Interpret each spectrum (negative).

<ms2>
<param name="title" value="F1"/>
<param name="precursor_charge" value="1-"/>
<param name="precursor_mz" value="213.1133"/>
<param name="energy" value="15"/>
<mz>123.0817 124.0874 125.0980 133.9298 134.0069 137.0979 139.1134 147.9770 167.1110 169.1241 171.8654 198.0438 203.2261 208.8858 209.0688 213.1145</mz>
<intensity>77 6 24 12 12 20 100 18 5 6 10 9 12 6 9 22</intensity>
<label>"C8H11O- loss of C3H6O3" "" "C8H13O- loss of C3H4O3" "" "" "C9H13O- loss of C2H4O3" "C9H15O- loss of C2H2O3" "" "" "C10H17O2- loss of CO2" "" "" "" "" "" "precursor"</label>
</ms2>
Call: Composition C11H17O4-; not identified further. RT = 5.6 min

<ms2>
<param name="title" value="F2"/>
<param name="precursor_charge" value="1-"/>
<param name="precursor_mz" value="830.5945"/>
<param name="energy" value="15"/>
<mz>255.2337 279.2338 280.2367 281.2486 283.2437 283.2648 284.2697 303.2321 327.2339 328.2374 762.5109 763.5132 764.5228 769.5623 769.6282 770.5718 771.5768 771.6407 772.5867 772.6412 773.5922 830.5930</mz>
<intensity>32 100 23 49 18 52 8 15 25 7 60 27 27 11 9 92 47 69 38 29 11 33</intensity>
<label>"C16H31O2-" "C18H31O2-" "" "C18H33O2-" "C21H31-" "C18H35O2-" "" "C20H31O2-" "C22H31O2-" "" "" "" "C43H75NO8P- loss of C2H10O2" "C43H80NO8P-•" "" "C43H81NO8P- loss of C2H4O2" "C43H82NO8P-•" "" "C43H83NO8P- loss of C2H2O2" "" "" "precursor"</label>
</ms2>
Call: Composition C45H85NO10P-; not identified further. Class: Glycerophospholipids. RT = 6.5 min

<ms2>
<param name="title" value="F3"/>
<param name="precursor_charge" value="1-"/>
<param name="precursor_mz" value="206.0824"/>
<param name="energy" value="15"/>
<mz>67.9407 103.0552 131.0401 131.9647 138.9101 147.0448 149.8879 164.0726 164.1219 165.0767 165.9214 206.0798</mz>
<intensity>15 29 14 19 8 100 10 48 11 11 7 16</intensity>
<label>"" "C8H7- loss of C3H5NO3" "" "" "" "C9H7O2- loss of C2H5NO" "" "C9H10NO2- loss of C2H2O" "" "" "" ""</label>
</ms2>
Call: Likely formula C11H13NO3 ([M-H]-, ion C11H12NO3-). RT = 2.8 min.
Structure candidates for C11H13NO3 [M-H]-, most likely first: N-acetylphenylalanine, CC(=O)NC(Cc1ccccc1)C(=O)O (48%) | not listed (52%)

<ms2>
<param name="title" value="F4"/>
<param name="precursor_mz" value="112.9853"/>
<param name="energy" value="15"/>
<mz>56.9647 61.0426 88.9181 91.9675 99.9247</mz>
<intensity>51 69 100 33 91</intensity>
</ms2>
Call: No annotation. RT = 3.9 min

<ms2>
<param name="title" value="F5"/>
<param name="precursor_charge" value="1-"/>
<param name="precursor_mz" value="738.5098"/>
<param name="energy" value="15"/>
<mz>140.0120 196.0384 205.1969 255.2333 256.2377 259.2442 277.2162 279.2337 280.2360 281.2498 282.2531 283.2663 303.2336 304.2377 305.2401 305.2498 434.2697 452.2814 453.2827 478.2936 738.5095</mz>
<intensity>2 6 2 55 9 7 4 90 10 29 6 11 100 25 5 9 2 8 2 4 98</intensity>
<label>"" "C5H11NO5P-" "" "C16H31O2-" "" "C19H31-" "" "C18H31O2-" "" "C18H33O2-" "" "" "C20H31O2-" "" "" "C20H33O2-" "" "" "" "C23H45NO7P-" "precursor"</label>
</ms2>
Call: Fragments are those of a phosphatidylethanolamine. Mass fits PE 36:4, C41H74NO8P, as [M-H]-. Sum composition; the individual chains are not resolved. RT = 6.5 min

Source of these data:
MS platform: Waters SYNAPT G2-S
